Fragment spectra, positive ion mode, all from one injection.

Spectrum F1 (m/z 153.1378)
**Strong [above 50% of base peak]** 153.139 [C9H17N2+ precursor]
**Weak [below 15%]** 96.081 [C6H10N+], 98.084, 111.091 [C6H11N2+], 125.108 [C7H13N2+]
Annotation: Composition C9H17N2+; not identified further. (p = 1.00). tR 9.5 min.

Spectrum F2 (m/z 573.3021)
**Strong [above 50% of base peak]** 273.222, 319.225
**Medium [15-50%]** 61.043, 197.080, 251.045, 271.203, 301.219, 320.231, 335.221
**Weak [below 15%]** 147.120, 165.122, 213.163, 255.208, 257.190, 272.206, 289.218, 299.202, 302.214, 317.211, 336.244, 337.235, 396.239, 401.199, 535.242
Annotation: Unknown. tR 4.4 min.

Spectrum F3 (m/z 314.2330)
**Strong [above 50% of base peak]** 85.029 [C4H5O2+]
**Medium [15-50%]** 255.159 [C14H23O4+], 314.233 [C17H32NO4+ precursor]
**Weak [below 15%]** 73.030, 83.088, 86.033, 105.036, 109.101, 135.116, 144.102 [C7H14NO2+], 149.060 [C9H9O2+], 153.128 [C10H17O+], 157.050 [C7H9O4+], 171.138, 256.163
Annotation: Lipid: CAR 10:1 (C17H31NO4, [M+H]+). tR 4.4 min.

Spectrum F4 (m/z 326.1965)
**Strong [above 50% of base peak]** 165.091 [C10H13O2+], 183.102 [C10H15O3+]
**Medium [15-50%]** 85.029 [C4H5O2+], 267.123 [C14H19O5+], 326.197 [C17H28NO5+ precursor]
**Weak [below 15%]** 86.034, 144.102 [C7H14NO2+], 166.095, 184.104, 257.103
Annotation: Lipid: CAR 10:3;O (C17H27NO5, [M+H]+). tR 4.1 min.

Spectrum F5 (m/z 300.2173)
**Strong [above 50% of base peak]** 85.029 [C4H5O2+]
**Medium [15-50%]** 300.217 [C16H30NO4+ precursor]
**Weak [below 15%]** 69.071 [C5H9+], 86.033, 103.040, 111.117 [C8H15+], 121.103, 139.112 [C9H15O+], 144.102 [C7H14NO2+], 171.065 [C8H11O4+], 241.144 [C13H21O4+], 242.147
Annotation: acylcarnitine; CAR 9:1; C16H29NO4; [M+H]+. tR 3.9 min.

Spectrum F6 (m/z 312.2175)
**Strong [above 50% of base peak]** 85.029 [C4H5O2+], 109.101 [C8H13+]
**Medium [15-50%]** 105.034 [C7H5O+], 144.101 [C7H14NO2+], 149.059 [C9H9O2+], 253.145 [C14H21O4+], 312.217 [C17H30NO4+ precursor]
**Weak [below 15%]** 65.041, 67.056 [C5H7+], 81.069 [C6H9+], 84.960, 86.034, 95.088, 98.976, 105.069 [C8H9+], 106.038, 107.085 [C8H11+], 110.107, 123.118 [C9H15+], 133.100, 145.048, 149.097 [C10H13O+], 151.111 [C10H15O+], 153.018 [C7H5O4+], 157.050, 161.059 [C10H9O2+], 169.120, 170.995, 189.006, 190.039, 255.157, 271.082, 286.925, 287.089
Annotation: CAR 10:2, C17H29NO4, [M+H]+; acylcarnitine by its class-specific fragments. Double-bond position and branching are not determined. tR 4.1 min.

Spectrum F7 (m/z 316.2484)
**Strong [above 50% of base peak]** 85.029 [C4H5O2+], 105.034 [C7H5O+], 149.060 [C9H9O2+]
**Medium [15-50%]** 150.064, 250.938
**Weak [below 15%]** 81.072 [C6H9+], 84.960, 98.984, 106.038, 119.088 [C9H11+], 121.100 [C9H13+], 128.988, 141.069 [C11H9+], 144.101 [C7H14NO2+], 158.929, 173.154 [C10H21O2+], 176.940, 186.920, 190.981, 194.951, 214.920, 232.926, 233.069, 234.963, 257.174 [C14H25O4+], 272.908, 316.252 [C17H34NO4+ precursor]
Annotation: CAR 10:0, C17H33NO4, [M+H]+; acylcarnitine by its class-specific fragments. The spectrum gives chain length, not branching or attachment site. tR 4.7 min.

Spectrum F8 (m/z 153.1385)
**Strong [above 50% of base peak]** 153.139 [C9H17N2+ precursor]
**Weak [below 15%]** 96.082 [C6H10N+], 111.093 [C6H11N2+], 125.106 [C7H13N2+]
Annotation: Composition C9H17N2+; not identified further. Likely class: Azepanes. (p = 0.99). tR 11.1 min.

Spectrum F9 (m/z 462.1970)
**Strong [above 50% of base peak]** 209.118 [C12H17O3+]
**Medium [15-50%]** 251.128 [C14H19O4+]
**Weak [below 15%]** 210.120, 250.931, 252.130
Annotation: C20H32NO11+; most likely C20H28O11 as [M+NH4]+. No structure assigned. (p = 0.99). tR 4.7 min.

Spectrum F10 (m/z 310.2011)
**Strong [above 50% of base peak]** 85.029 [C4H5O2+]
**Medium [15-50%]** 156.077, 310.201 [C17H28NO4+ precursor]
**Weak [below 15%]** 79.055 [C6H7+], 81.071 [C6H9+], 86.033, 92.050 [C6H6N+], 93.070 [C7H9+], 105.070 [C8H9+], 107.086, 108.044 [C6H6NO+], 121.101 [C9H13+], 131.085 [C10H11+], 144.102 [C7H14NO2+], 147.080, 149.096 [C10H13O+], 154.061, 155.068, 156.011, 157.049 [C7H9O4+], 157.080, 173.058, 218.023, 245.103, 251.128 [C14H19O4+]
Annotation: Fragments are those of a acylcarnitine. Mass fits CAR 10:3, C17H27NO4, as [M+H]+. Double-bond position and branching are not determined. tR 3.9 min.

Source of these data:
Source: Homo sapiens
Instrument: impact
Preparation in this study: C18 reversed-phase UHPLC on a Bruker Maxis Impact, positive polarity LC-MS/MS. Solvent blanks, standard mixes and swab blanks run alongside samples.
Study design: Untargeted LC-MS/MS metabolomics of human urine and stool samples from people with type 1 diabetes and non-diabetic controls, with normal or overweight status. The design supports comparing disease groups and body-weight groups.
Method: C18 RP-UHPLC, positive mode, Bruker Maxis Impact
Clinical group: non-type 1 diabetes
Material: Urine
Project: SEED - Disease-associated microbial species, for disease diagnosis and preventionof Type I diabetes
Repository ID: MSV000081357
